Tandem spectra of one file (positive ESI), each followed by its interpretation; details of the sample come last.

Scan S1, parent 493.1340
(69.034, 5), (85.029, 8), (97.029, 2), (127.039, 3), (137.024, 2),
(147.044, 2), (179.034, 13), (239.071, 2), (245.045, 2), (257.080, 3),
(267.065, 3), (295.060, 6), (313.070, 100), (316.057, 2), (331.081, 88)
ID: Ion formula C23H25O12+; adduct and structure open. Confidence 1.00. Collision energy 27.5.
Peak formulas, by exact mass: m/z 331.081 C17H15O7+ | m/z 313.070 C17H13O6+ | m/z 295.060 C17H11O5+ | m/z 179.034 C9H7O4+ | m/z 85.029 C4H5O2+ | m/z 69.034 C4H5O+

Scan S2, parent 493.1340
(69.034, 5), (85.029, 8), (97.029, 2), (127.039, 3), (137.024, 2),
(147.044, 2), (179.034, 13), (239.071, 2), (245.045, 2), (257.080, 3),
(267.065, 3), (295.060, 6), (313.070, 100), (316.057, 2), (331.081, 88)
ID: Ion formula C23H25O12+; adduct and structure open. Confidence 1.00. Collision energy 27.5.
Peak formulas, by exact mass: m/z 331.081 C17H15O7+ | m/z 313.070 C17H13O6+ | m/z 295.060 C17H11O5+ | m/z 179.034 C9H7O4+ | m/z 85.029 C4H5O2+ | m/z 69.034 C4H5O+

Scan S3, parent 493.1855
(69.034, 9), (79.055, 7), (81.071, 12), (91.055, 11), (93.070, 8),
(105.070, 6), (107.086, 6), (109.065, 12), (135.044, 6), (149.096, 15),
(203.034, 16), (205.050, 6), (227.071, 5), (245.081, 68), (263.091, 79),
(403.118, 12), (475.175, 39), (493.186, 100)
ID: Ion formula probably C28H29O8+. Confidence 0.85. Collision energy 27.5.
Peak formulas, by exact mass: m/z 493.186 precursor | m/z 475.175 C28H27O7+ (loss of H2O) | m/z 403.118 C24H19O6+ (loss of C4H10O2) | m/z 263.091 C14H15O5+ | m/z 245.081 C14H13O4+ | m/z 227.071 C14H11O3+ | m/z 205.050 C11H9O4+ | m/z 203.034 C11H7O4+ | m/z 149.096 C10H13O+ | m/z 135.044 C8H7O2+ | m/z 109.065 C7H9O+ | m/z 107.086 C8H11+ | m/z 105.070 C8H9+ | m/z 93.070 C7H9+ | m/z 91.055 C7H7+ | m/z 81.071 C6H9+ | m/z 79.055 C6H7+ | m/z 69.034 C4H5O+

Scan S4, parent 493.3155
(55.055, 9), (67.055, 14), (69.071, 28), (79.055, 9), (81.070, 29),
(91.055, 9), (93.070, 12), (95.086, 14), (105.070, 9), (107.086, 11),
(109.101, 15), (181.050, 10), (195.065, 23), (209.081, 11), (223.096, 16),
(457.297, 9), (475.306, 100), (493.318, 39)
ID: Ion formula probably C28H45O7+. Confidence 0.76. Collision energy 27.5.
Peak formulas, by exact mass: m/z 493.318 precursor | m/z 475.306 C28H43O6+ (loss of H2O) | m/z 457.297 C28H41O5+ (loss of 2 H2O) | m/z 223.096 C12H15O4+ | m/z 209.081 C11H13O4+ | m/z 195.065 C10H11O4+ | m/z 181.050 C9H9O4+ | m/z 109.101 C8H13+ | m/z 107.086 C8H11+ | m/z 105.070 C8H9+ | m/z 95.086 C7H11+ | m/z 93.070 C7H9+ | m/z 91.055 C7H7+ | m/z 81.070 C6H9+ | m/z 79.055 C6H7+ | m/z 69.071 C5H9+ | m/z 67.055 C5H7+ | m/z 55.055 C4H7+

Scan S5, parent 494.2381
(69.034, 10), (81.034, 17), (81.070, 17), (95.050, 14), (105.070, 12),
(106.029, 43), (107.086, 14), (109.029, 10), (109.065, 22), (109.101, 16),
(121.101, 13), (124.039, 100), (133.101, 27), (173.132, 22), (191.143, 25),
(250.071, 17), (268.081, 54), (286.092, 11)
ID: Ion formula C25H36NO9+; adduct and structure open. Confidence 0.95. Collision energy 27.5.
Peak formulas, by exact mass: m/z 286.092 C12H16NO7+ | m/z 268.081 C12H14NO6+ | m/z 250.071 C12H12NO5+ | m/z 191.143 C13H19O+ | m/z 173.132 C13H17+ | m/z 133.101 C10H13+ | m/z 124.039 C6H6NO2+ | m/z 121.101 C9H13+ | m/z 109.101 C8H13+ | m/z 109.065 C7H9O+ | m/z 109.029 C6H5O2+ | m/z 107.086 C8H11+ | m/z 106.029 C6H4NO+ | m/z 105.070 C8H9+ | m/z 95.050 C6H7O+ | m/z 81.070 C6H9+ | m/z 81.034 C5H5O+ | m/z 69.034 C4H5O+

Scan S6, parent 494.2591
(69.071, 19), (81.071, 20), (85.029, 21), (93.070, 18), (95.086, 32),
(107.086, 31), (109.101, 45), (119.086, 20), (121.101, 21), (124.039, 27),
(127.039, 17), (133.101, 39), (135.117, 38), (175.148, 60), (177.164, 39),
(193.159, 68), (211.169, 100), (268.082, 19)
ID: Ion formula C22H40NO11+; adduct and structure open. Confidence 0.97. Collision energy 27.5.
Peak formulas, by exact mass: m/z 268.082 C12H14NO6+ | m/z 211.169 C13H23O2+ | m/z 193.159 C13H21O+ | m/z 177.164 C13H21+ | m/z 175.148 C13H19+ | m/z 135.117 C10H15+ | m/z 133.101 C10H13+ | m/z 127.039 C6H7O3+ | m/z 121.101 C9H13+ | m/z 119.086 C9H11+ | m/z 109.101 C8H13+ | m/z 107.086 C8H11+ | m/z 95.086 C7H11+ | m/z 93.070 C7H9+ | m/z 85.029 C4H5O2+ | m/z 81.071 C6H9+ | m/z 69.071 C5H9+

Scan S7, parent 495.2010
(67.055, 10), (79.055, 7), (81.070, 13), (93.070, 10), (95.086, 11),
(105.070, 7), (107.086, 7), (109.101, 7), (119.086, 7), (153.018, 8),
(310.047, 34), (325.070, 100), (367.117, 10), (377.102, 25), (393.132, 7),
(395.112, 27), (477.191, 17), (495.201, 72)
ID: Level 4: C28H31O8+. Collision energy 27.5.
Peak formulas, by exact mass: m/z 495.201 precursor | m/z 477.191 C28H29O7+ (loss of H2O) | m/z 395.112 C22H19O7+ | m/z 393.132 C23H21O6+ | m/z 377.102 C22H17O6+ | m/z 367.117 C21H19O6+ | m/z 325.070 C18H13O6+ | m/z 310.047 C17H10O6+• | m/z 153.018 C7H5O4+ | m/z 119.086 C9H11+ | m/z 109.101 C8H13+ | m/z 107.086 C8H11+ | m/z 105.070 C8H9+ | m/z 95.086 C7H11+ | m/z 93.070 C7H9+ | m/z 81.070 C6H9+ | m/z 79.055 C6H7+ | m/z 67.055 C5H7+

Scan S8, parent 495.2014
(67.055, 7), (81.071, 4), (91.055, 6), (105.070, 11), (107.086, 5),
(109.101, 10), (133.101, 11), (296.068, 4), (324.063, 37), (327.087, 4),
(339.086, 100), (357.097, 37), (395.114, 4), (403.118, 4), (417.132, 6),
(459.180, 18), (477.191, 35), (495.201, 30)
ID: Ion formula C28H31O8+; adduct and structure open. Confidence 0.92. Collision energy 27.5.
Peak formulas, by exact mass: m/z 495.201 precursor | m/z 477.191 C28H29O7+ (loss of H2O) | m/z 459.180 C28H27O6+ (loss of 2 H2O) | m/z 357.097 C19H17O7+ | m/z 339.086 C19H15O6+ | m/z 324.063 C18H12O6+• | m/z 133.101 C10H13+ | m/z 109.101 C8H13+ | m/z 107.086 C8H11+ | m/z 105.070 C8H9+ | m/z 91.055 C7H7+ | m/z 81.071 C6H9+ | m/z 67.055 C5H7+

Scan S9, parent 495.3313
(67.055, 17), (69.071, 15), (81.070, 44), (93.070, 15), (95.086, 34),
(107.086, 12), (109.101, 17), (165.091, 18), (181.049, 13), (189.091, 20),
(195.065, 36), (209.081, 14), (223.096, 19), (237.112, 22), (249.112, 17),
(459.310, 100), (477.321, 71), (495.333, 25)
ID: Ion formula C28H47O7+; adduct and structure open. Confidence 0.98. Collision energy 27.5.
Peak formulas, by exact mass: m/z 495.333 precursor | m/z 477.321 C28H45O6+ (loss of H2O) | m/z 459.310 C28H43O5+ (loss of 2 H2O) | m/z 249.112 C14H17O4+ | m/z 237.112 C13H17O4+ | m/z 223.096 C12H15O4+ | m/z 209.081 C11H13O4+ | m/z 195.065 C10H11O4+ | m/z 189.091 C12H13O2+ | m/z 181.049 C9H9O4+ | m/z 165.091 C10H13O2+ | m/z 109.101 C8H13+ | m/z 107.086 C8H11+ | m/z 95.086 C7H11+ | m/z 93.070 C7H9+ | m/z 81.070 C6H9+ | m/z 69.071 C5H9+ | m/z 67.055 C5H7+

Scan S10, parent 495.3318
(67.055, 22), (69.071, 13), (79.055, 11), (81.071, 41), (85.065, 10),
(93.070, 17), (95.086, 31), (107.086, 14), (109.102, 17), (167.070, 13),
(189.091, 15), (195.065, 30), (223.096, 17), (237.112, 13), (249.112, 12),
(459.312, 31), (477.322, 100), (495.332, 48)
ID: Ion formula C28H47O7+; adduct and structure open. Confidence 0.98. Collision energy 27.5.
Peak formulas, by exact mass: m/z 495.332 precursor | m/z 477.322 C28H45O6+ (loss of H2O) | m/z 459.312 C28H43O5+ (loss of 2 H2O) | m/z 249.112 C14H17O4+ | m/z 237.112 C13H17O4+ | m/z 223.096 C12H15O4+ | m/z 195.065 C10H11O4+ | m/z 189.091 C12H13O2+ | m/z 167.070 C9H11O3+ | m/z 109.102 C8H13+ | m/z 107.086 C8H11+ | m/z 95.086 C7H11+ | m/z 93.070 C7H9+ | m/z 85.065 C5H9O+ | m/z 81.071 C6H9+ | m/z 79.055 C6H7+ | m/z 69.071 C5H9+ | m/z 67.055 C5H7+

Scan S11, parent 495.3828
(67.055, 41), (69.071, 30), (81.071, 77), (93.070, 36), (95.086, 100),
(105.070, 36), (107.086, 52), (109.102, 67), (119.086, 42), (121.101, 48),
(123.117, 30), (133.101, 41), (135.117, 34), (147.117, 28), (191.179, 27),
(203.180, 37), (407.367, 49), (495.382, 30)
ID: Ion formula C33H51O3+; adduct and structure open. Likely class: Prenol lipids. Confidence 0.95. Collision energy 27.5.
Peak formulas, by exact mass: m/z 495.382 precursor | m/z 407.367 C30H47+ (loss of C3H4O3) | m/z 203.180 C15H23+ | m/z 191.179 C14H23+ | m/z 147.117 C11H15+ | m/z 135.117 C10H15+ | m/z 133.101 C10H13+ | m/z 123.117 C9H15+ | m/z 121.101 C9H13+ | m/z 119.086 C9H11+ | m/z 109.102 C8H13+ | m/z 107.086 C8H11+ | m/z 105.070 C8H9+ | m/z 95.086 C7H11+ | m/z 93.070 C7H9+ | m/z 81.071 C6H9+ | m/z 69.071 C5H9+ | m/z 67.055 C5H7+

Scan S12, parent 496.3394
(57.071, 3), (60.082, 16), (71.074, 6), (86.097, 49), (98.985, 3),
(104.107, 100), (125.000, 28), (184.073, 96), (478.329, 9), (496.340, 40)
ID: lysophosphatidylcholine; LPC 16:0; C24H50NO7P; [M+H]+. Collision energy 27.5.
Peak formulas, by exact mass: m/z 496.340 precursor | m/z 478.329 C24H49NO6P+ (loss of H2O) | m/z 184.073 C5H15NO4P+ | m/z 125.000 C2H6O4P+ | m/z 104.107 C5H14NO+ | m/z 86.097 C5H12N+ | m/z 60.082 C3H10N+

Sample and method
Organism listed for the study: Ormosia hosiei
Instrument: Q Exactive
Title: Reference metabolome of Ormosia hosiei, several tissues, redundant spectra removed
